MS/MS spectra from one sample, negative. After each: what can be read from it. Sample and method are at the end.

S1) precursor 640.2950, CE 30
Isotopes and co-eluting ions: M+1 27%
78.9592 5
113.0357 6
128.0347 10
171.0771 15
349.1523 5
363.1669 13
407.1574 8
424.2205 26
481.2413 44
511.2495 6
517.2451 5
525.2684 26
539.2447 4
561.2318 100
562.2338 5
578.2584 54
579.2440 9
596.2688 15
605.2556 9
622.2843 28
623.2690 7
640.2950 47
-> C27H42N7O11-; most likely C27H43N7O11 as [M-H]-. No structure assigned. Estimated probability 0.93. It comes off at 3.1 min.
Assigned peaks: 113.0357: C4H5N2O2-; 128.0347: C5H6NO3-; 171.0771: C7H11N2O3-; 349.1523: C16H21N4O5-; 407.1574: C18H23N4O7-; 424.2205: C19H30N5O6-; 525.2684: C23H37N6O8-; 561.2318: C25H33N6O9-; 578.2584: C25H36N7O9-; 596.2688: C25H38N7O10-; 622.2843: C27H40N7O10-; 623.2690: C27H39N6O11-; 640.2950: C27H42N7O11- precursor

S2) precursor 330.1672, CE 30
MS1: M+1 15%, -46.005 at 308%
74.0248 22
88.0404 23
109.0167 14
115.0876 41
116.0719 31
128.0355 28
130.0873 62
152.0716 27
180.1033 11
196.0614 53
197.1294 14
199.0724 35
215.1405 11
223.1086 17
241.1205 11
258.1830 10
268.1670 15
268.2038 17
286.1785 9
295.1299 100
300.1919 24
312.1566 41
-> Ion formula C14H24N3O6-; adduct and structure open. Estimated probability 0.99. It comes off at 3.1 min.
Assigned peaks: 74.0248: C2H4NO2-; 88.0404: C3H6NO2-; 109.0167: C5H3NO2-•; 115.0876: C5H11N2O-; 116.0719: C5H10NO2-; 128.0355: C5H6NO3-; 130.0873: C6H12NO2-; 152.0716: C8H10NO2-; 180.1033: C10H14NO2-; 196.0614: C9H10NO4-; 197.1294: C10H17N2O2-; 199.0724: C8H11N2O4-; 215.1405: C10H19N2O3-; 223.1086: C11H15N2O3-; 258.1830: C12H24N3O3-; 268.1670: C13H22N3O3-; 295.1299: C14H19N2O5-; 312.1566: C14H22N3O5-

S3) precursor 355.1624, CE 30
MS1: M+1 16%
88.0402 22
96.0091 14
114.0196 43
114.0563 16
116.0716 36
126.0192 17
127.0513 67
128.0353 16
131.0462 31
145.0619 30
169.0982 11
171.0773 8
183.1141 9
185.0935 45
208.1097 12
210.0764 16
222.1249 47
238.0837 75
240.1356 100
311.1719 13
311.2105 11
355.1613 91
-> Ion formula C15H23N4O6-; adduct and structure open. Estimated probability 0.97. It comes off at 3.1 min.
Assigned peaks: 88.0402: C3H6NO2-; 96.0091: C4H2NO2-; 114.0196: C4H4NO3-; 114.0563: C5H8NO2-; 116.0716: C5H10NO2-; 126.0192: C5H4NO3-; 127.0513: C5H7N2O2-; 128.0353: C5H6NO3-; 131.0462: C4H7N2O3-; 145.0619: C5H9N2O3-; 169.0982: C8H13N2O2-; 171.0773: C7H11N2O3-; 183.1141: C9H15N2O2-; 185.0935: C8H13N2O3-; 208.1097: C10H14N3O2-; 210.0764: C10H12NO4-; 222.1249: C11H16N3O2-; 238.0837: C10H12N3O4-; 240.1356: C11H18N3O3-; 311.1719: C14H23N4O4-; 355.1613: C15H23N4O6- precursor

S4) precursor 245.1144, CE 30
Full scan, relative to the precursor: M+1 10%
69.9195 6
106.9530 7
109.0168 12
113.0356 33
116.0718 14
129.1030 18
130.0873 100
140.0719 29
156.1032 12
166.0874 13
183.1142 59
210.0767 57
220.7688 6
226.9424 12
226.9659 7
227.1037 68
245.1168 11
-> C10H17N2O5-; most likely C10H18N2O5 as [M-H]-. No structure assigned. Likely class: Carboxylic acids and derivatives. Estimated probability 0.98. It comes off at 3.1 min.
Ranked candidates for C10H18N2O5 [M-H]-: aspartylleucine, CC(C)CC(NC(=O)C(N)CC(=O)O)C(=O)O: 16%; Asp-Ile, CCC(C)C(NC(=O)C(N)CC(=O)O)C(=O)O: 14%; something else: 70%
Assigned peaks: 109.0168: C5H3NO2-•; 113.0356: C4H5N2O2-; 116.0718: C5H10NO2-; 129.1030: C6H13N2O-; 130.0873: C6H12NO2-; 140.0719: C7H10NO2-; 156.1032: C8H14NO2-; 166.0874: C9H12NO2-; 183.1142: C9H15N2O2-; 210.0767: C10H12NO4-; 227.1037: C10H15N2O4-; 245.1168: C10H17N2O5- precursor

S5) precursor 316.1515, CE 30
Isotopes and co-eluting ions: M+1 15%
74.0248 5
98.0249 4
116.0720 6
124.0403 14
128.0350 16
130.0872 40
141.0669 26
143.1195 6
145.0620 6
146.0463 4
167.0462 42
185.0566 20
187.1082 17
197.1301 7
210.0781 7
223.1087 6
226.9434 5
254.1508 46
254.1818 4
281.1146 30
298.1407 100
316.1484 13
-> Ion formula C13H22N3O6-; adduct and structure open. Estimated probability 1.00. It comes off at 3.2 min.
Assigned peaks: 74.0248: C2H4NO2-; 98.0249: C4H4NO2-; 116.0720: C5H10NO2-; 124.0403: C6H6NO2-; 128.0350: C5H6NO3-; 130.0872: C6H12NO2-; 141.0669: C6H9N2O2-; 143.1195: C7H15N2O-; 145.0620: C5H9N2O3-; 146.0463: C5H8NO4-; 167.0462: C7H7N2O3-; 185.0566: C7H9N2O4-; 187.1082: C8H15N2O3-; 197.1301: C10H17N2O2-; 210.0781: C10H12NO4-; 223.1087: C11H15N2O3-; 254.1508: C12H20N3O3-; 281.1146: C13H17N2O5-; 298.1407: C13H20N3O5-; 316.1484: C13H22N3O6- precursor

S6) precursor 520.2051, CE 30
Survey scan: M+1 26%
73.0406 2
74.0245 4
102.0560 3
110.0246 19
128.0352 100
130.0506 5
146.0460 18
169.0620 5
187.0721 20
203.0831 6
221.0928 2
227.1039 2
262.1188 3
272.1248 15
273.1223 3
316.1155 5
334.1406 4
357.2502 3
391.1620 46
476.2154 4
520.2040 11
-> Ion formula C23H30N5O9-; adduct and structure open. Likely class: Carboxylic acids and derivatives. Estimated probability 0.98. It comes off at 3.2 min.
Assigned peaks: 74.0245: C2H4NO2-; 110.0246: C5H4NO2-; 128.0352: C5H6NO3-; 130.0506: C5H8NO3-; 146.0460: C5H8NO4-; 169.0620: C7H9N2O3-; 187.0721: C7H11N2O4-; 203.0831: C11H11N2O2-; 272.1248: C11H18N3O5-; 316.1155: C12H18N3O7-; 334.1406: C16H20N3O5-; 391.1620: C18H23N4O6-; 476.2154: C22H30N5O7-; 520.2040: C23H30N5O9- precursor

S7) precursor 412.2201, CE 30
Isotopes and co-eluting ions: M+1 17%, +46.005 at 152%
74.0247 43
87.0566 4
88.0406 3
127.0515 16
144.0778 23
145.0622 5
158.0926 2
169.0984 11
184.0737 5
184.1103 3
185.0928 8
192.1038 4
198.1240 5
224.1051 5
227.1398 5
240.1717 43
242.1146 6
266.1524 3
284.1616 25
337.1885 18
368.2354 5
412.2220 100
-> C18H30N5O6-; most likely C18H31N5O6 as [M-H]-. No structure assigned. Likely class: Polypeptides. Estimated probability 0.99. It comes off at 3.2 min.
Assigned peaks: 74.0247: C2H4NO2-; 87.0566: C3H7N2O-; 88.0406: C3H6NO2-; 127.0515: C5H7N2O2-; 144.0778: C5H10N3O2-; 145.0622: C5H9N2O3-; 158.0926: C6H12N3O2-; 169.0984: C8H13N2O2-; 185.0928: C8H13N2O3-; 192.1038: C11H14NO2-; 198.1240: C9H16N3O2-; 224.1051: C12H16O4-•; 227.1398: C11H19N2O3-; 240.1717: C12H22N3O2-; 242.1146: C10H16N3O4-; 284.1616: C13H22N3O4-; 337.1885: C16H25N4O4-; 412.2220: C18H30N5O6- precursor

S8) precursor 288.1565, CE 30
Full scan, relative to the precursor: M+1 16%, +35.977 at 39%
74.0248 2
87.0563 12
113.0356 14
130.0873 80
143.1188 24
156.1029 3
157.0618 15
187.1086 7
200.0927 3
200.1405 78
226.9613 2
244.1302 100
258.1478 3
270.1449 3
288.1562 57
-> C12H22N3O5-; most likely C12H23N3O5 as [M-H]-. No structure assigned. Estimated probability 1.00. It comes off at 3.2 min.
Ranked candidates for C12H23N3O5 [M-H]-: Thr-Gly-Ile, CCC(C)C(NC(=O)CNC(=O)C(N)C(C)O)C(=O)O: 7%; Thr-Gly-Leu, CC(C)CC(NC(=O)CNC(=O)C(N)C(C)O)C(=O)O: 5%; Gly-Thr-Leu, CC(C)CC(NC(=O)C(NC(=O)CN)C(C)O)C(=O)O: 3%; something else: 85%
Assigned peaks: 87.0563: C3H7N2O-; 113.0356: C4H5N2O2-; 130.0873: C6H12NO2-; 143.1188: C7H15N2O-; 157.0618: C6H9N2O3-; 187.1086: C8H15N2O3-; 200.1405: C9H18N3O2-; 244.1302: C10H18N3O4-; 288.1562: C12H22N3O5- precursor

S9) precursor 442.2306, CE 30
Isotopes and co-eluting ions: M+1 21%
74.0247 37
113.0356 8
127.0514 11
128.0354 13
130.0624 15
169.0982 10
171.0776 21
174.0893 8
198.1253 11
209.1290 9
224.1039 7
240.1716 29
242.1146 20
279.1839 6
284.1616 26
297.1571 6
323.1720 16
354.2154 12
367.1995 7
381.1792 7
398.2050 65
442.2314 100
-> C19H32N5O7-; most likely C19H33N5O7 as [M-H]-. No structure assigned. Estimated probability 0.99. It comes off at 3.2 min.
Assigned peaks: 74.0247: C2H4NO2-; 113.0356: C4H5N2O2-; 127.0514: C5H7N2O2-; 128.0354: C5H6NO3-; 130.0624: C4H8N3O2-; 169.0982: C8H13N2O2-; 171.0776: C7H11N2O3-; 174.0893: C6H12N3O3-; 198.1253: C9H16N3O2-; 209.1290: C11H17N2O2-; 224.1039: C10H14N3O3-; 240.1716: C12H22N3O2-; 242.1146: C10H16N3O4-; 284.1616: C13H22N3O4-; 297.1571: C13H21N4O4-; 323.1720: C15H23N4O4-; 354.2154: C16H28N5O4-; 367.1995: C17H27N4O5-; 398.2050: C17H28N5O6-; 442.2314: C19H32N5O7- precursor

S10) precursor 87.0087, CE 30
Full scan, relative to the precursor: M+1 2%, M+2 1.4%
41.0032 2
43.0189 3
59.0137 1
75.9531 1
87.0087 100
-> Ion formula C3H3O3-; adduct and structure open. May be an in-source fragment. Estimated probability 1.00. It comes off at 3.2 min.
Assigned peaks: 41.0032: C2HO-; 43.0189: C2H3O-; 59.0137: C2H3O2-; 87.0087: C3H3O3- precursor

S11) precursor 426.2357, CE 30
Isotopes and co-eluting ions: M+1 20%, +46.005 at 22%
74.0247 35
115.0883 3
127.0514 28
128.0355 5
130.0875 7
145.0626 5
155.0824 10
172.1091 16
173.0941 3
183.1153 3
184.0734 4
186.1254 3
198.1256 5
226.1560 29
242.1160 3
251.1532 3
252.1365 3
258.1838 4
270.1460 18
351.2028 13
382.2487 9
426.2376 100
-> C19H32N5O6-; most likely C19H33N5O6 as [M-H]-. No structure assigned. Likely class: Polypeptides. Estimated probability 0.94. It comes off at 3.2 min.
Ranked candidates for C19H33N5O6 [M-H]-: CC(C)C(N)C(=O)NCC(=O)N1CCCC1C(=O)NC(C(=O)NCC(=O)O)C(C)C (in silico): 10%; CC(C)C(N)C(=O)N1CCCC1C(=O)NCC(=O)NC(C(=O)NCC(=O)O)C(C)C: 4%; something else: 86%
Assigned peaks: 74.0247: C2H4NO2-; 115.0883: C5H11N2O-; 127.0514: C5H7N2O2-; 128.0355: C5H6NO3-; 130.0875: C6H12NO2-; 145.0626: C5H9N2O3-; 155.0824: C7H11N2O2-; 172.1091: C7H14N3O2-; 173.0941: C7H13N2O3-; 184.0734: C7H10N3O3-; 186.1254: C8H16N3O2-; 198.1256: C9H16N3O2-; 226.1560: C11H20N3O2-; 270.1460: C12H20N3O4-; 351.2028: C17H27N4O4-; 426.2376: C19H32N5O6- precursor

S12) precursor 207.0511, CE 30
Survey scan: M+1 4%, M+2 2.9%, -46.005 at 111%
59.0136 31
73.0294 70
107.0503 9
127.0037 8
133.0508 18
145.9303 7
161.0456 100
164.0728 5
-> Ion formula C7H11O7-; adduct and structure open. Estimated probability 1.00. It comes off at 3.2 min.
Assigned peaks: 59.0136: C2H3O2-; 73.0294: C3H5O2-; 127.0037: C5H3O4-; 133.0508: C5H9O4-; 161.0456: C6H9O5-

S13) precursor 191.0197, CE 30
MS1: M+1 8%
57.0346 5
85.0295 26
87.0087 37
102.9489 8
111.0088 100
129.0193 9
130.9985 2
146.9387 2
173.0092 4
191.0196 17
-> [M-H]-, C6H8O7, O=C(O)CC(O)(CC(=O)O)C(=O)O, Citric acid [level 2]. It comes off at 3.2 min.
Assigned peaks: 57.0346: C3H5O-; 85.0295: C4H5O2-; 87.0087: C3H3O3-; 111.0088: C5H3O3-; 129.0193: C5H5O4-; 130.9985: C4H3O5- (piece *C(O)(CC(=O)O)C(=O)O); 173.0092: C6H5O6-; 191.0196: C6H7O7- precursor

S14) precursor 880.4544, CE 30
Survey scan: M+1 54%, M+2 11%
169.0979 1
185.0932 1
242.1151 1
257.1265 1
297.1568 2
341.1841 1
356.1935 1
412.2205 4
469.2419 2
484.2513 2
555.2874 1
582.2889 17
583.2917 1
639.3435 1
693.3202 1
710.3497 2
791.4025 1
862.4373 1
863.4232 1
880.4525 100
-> No confident match or formula. It comes off at 3.2 min.

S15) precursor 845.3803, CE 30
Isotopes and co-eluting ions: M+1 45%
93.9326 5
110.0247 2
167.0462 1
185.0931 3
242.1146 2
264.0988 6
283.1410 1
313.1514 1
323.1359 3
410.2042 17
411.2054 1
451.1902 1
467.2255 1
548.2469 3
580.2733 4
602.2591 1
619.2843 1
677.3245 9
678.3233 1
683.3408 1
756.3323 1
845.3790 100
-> Unassigned. It comes off at 3.2 min.

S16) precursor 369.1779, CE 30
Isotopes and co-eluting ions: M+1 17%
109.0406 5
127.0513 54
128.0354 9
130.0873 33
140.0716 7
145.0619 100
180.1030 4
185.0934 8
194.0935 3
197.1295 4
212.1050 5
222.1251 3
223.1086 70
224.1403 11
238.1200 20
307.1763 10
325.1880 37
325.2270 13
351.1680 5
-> No confident match or formula. It comes off at 3.2 min.

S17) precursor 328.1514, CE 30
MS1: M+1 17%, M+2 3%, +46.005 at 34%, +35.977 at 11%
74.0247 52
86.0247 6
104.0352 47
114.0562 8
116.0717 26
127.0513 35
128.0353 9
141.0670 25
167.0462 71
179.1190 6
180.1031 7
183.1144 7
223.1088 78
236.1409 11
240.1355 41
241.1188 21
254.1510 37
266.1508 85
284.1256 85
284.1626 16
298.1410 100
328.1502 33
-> C14H22N3O6-; most likely C14H23N3O6 as [M-H]-. No structure assigned. Estimated probability 0.99. It comes off at 3.2 min.
Assigned peaks: 74.0247: C2H4NO2-; 86.0247: C3H4NO2-; 104.0352: C3H6NO3-; 114.0562: C5H8NO2-; 116.0717: C5H10NO2-; 127.0513: C5H7N2O2-; 128.0353: C5H6NO3-; 141.0670: C6H9N2O2-; 167.0462: C7H7N2O3-; 179.1190: C10H15N2O-; 180.1031: C10H14NO2-; 183.1144: C9H15N2O2-; 223.1088: C11H15N2O3-; 236.1409: C12H18N3O2-; 240.1355: C11H18N3O3-; 241.1188: C11H17N2O4-; 254.1510: C12H20N3O3-; 266.1508: C13H20N3O3-; 284.1256: C12H18N3O5-; 298.1410: C13H20N3O5-; 328.1502: C14H22N3O6- precursor

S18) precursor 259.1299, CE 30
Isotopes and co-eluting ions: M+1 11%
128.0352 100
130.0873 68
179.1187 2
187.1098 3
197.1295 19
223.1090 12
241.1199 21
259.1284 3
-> Ion formula C11H19N2O5-; adduct and structure open. Likely class: Carboxylic acids and derivatives. Estimated probability 1.00. It comes off at 3.2 min.
Assigned peaks: 128.0352: C5H6NO3-; 130.0873: C6H12NO2-; 197.1295: C10H17N2O2-; 223.1090: C11H15N2O3-; 241.1199: C11H17N2O4-; 259.1284: C11H19N2O5- precursor

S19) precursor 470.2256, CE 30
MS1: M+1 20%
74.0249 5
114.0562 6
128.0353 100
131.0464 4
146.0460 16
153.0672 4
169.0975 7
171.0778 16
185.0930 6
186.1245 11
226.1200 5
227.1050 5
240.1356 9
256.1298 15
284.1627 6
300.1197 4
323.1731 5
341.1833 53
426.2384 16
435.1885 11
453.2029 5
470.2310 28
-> Ion formula C20H32N5O8-; adduct and structure open. Estimated probability 0.99. It comes off at 3.2 min.
Assigned peaks: 74.0249: C2H4NO2-; 114.0562: C5H8NO2-; 128.0353: C5H6NO3-; 131.0464: C4H7N2O3-; 146.0460: C5H8NO4-; 153.0672: C7H9N2O2-; 169.0975: C8H13N2O2-; 171.0778: C7H11N2O3-; 185.0930: C8H13N2O3-; 186.1245: C8H16N3O2-; 226.1200: C10H16N3O3-; 240.1356: C11H18N3O3-; 256.1298: C11H18N3O4-; 323.1731: C15H23N4O4-; 341.1833: C15H25N4O5-; 435.1885: C20H27N4O7-; 470.2310: C20H32N5O8- precursor

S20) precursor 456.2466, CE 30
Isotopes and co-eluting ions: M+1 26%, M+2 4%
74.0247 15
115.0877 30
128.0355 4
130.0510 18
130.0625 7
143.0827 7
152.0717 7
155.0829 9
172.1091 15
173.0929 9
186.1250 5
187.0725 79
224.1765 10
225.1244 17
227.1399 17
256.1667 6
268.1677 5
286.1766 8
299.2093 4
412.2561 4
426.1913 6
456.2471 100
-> C20H34N5O7-; most likely C20H35N5O7 as [M-H]-. No structure assigned. Likely class: Carboxylic acids and derivatives. Estimated probability 0.97. It comes off at 3.2 min.
Assigned peaks: 74.0247: C2H4NO2-; 115.0877: C5H11N2O-; 128.0355: C5H6NO3-; 130.0510: C5H8NO3-; 130.0625: C4H8N3O2-; 143.0827: C6H11N2O2-; 152.0717: C8H10NO2-; 155.0829: C7H11N2O2-; 172.1091: C7H14N3O2-; 173.0929: C7H13N2O3-; 186.1250: C8H16N3O2-; 187.0725: C7H11N2O4-; 224.1765: C12H22N3O-; 225.1244: C11H17N2O3-; 227.1399: C11H19N2O3-; 256.1667: C12H22N3O3-; 286.1766: C13H24N3O4-; 299.2093: C14H27N4O3-; 412.2561: C19H34N5O5-; 456.2471: C20H34N5O7- precursor

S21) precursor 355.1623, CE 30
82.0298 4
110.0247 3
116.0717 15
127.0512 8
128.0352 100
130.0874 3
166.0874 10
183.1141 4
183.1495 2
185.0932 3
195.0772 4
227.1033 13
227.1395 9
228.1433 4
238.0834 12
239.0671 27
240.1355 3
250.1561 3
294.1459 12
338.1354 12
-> Ion formula C15H23N4O6-; adduct and structure open. May be an in-source fragment. Estimated probability 0.98. It comes off at 3.2 min.
Assigned peaks: 82.0298: C4H4NO-; 116.0717: C5H10NO2-; 127.0512: C5H7N2O2-; 128.0352: C5H6NO3-; 166.0874: C9H12NO2-; 183.1141: C9H15N2O2-; 195.0772: C9H11N2O3-; 227.1033: C10H15N2O4-; 227.1395: C11H19N2O3-; 238.0834: C10H12N3O4-; 239.0671: C10H11N2O5-; 294.1459: C14H20N3O4-; 338.1354: C15H20N3O6-

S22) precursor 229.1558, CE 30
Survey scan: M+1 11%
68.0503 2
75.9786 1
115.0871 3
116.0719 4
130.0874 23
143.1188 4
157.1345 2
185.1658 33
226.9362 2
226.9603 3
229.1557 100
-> C11H21N2O3-; most likely C11H22N2O3 as [M-H]-. No structure assigned. Estimated probability 0.97. It comes off at 3.2 min.
Ranked candidates for C11H22N2O3 [M-H]-: Valylleucine, CC(C)CC(NC(=O)C(N)C(C)C)C(=O)O: 24%; ValylIsoleucine, CCC(C)C(NC(=O)C(N)C(C)C)C(=O)O: 15%; Leucylvaline, CC(C)CC(N)C(=O)NC(C(=O)O)C(C)C: 3%; something else: 58%
Assigned peaks: 68.0503: C4H6N-; 115.0871: C5H11N2O-; 116.0719: C5H10NO2-; 130.0874: C6H12NO2-; 143.1188: C7H15N2O-; 157.1345: C8H17N2O-; 185.1658: C10H21N2O-; 229.1557: C11H21N2O3- precursor

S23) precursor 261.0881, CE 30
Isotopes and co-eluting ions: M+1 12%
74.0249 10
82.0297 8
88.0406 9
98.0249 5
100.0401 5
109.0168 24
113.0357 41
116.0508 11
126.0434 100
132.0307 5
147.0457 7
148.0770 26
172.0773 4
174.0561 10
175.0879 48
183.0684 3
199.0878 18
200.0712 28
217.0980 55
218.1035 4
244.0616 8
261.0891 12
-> Ion formula C13H13N2O4-; adduct and structure open. Estimated probability 0.99. It comes off at 3.2 min.
Assigned peaks: 74.0249: C2H4NO2-; 82.0297: C4H4NO-; 88.0406: C3H6NO2-; 98.0249: C4H4NO2-; 100.0401: C4H6NO2-; 109.0168: C5H3NO2-•; 113.0357: C4H5N2O2-; 116.0508: C8H6N-; 126.0434: C5H6N2O2-•; 132.0307: C4H6NO4-; 147.0457: C9H7O2-; 148.0770: C9H10NO-; 174.0561: C10H8NO2-; 175.0879: C10H11N2O-; 199.0878: C12H11N2O-; 200.0712: C12H10NO2-; 217.0980: C12H13N2O2-; 244.0616: C13H10NO4-; 261.0891: C13H13N2O4- precursor

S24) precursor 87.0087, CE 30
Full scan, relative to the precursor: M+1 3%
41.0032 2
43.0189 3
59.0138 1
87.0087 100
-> Ion formula C3H3O3-; adduct and structure open. Estimated probability 1.00. It comes off at 3.2 min.
Assigned peaks: 41.0032: C2HO-; 43.0189: C2H3O-; 59.0138: C2H3O2-; 87.0087: C3H3O3- precursor

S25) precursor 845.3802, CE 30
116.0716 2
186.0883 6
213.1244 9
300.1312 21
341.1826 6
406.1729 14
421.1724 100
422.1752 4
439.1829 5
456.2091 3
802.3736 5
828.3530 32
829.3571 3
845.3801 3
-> Not annotated. It comes off at 3.2 min.

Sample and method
Organism or sample type: Lacticaseibacillus casei
Instrument: Thermo Orbitrap Exploris 120
Preparation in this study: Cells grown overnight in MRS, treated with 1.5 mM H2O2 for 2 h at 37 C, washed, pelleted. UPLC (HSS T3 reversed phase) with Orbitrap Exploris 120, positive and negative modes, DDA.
Time: 2 hours
Medium: MRS
Treatment: hydrogen peroxide oxidative stress
Genotype: wild type
Dose: 1.5 mM
Method: negative ion mode, reversed phase
Material: bacterial cells
Project: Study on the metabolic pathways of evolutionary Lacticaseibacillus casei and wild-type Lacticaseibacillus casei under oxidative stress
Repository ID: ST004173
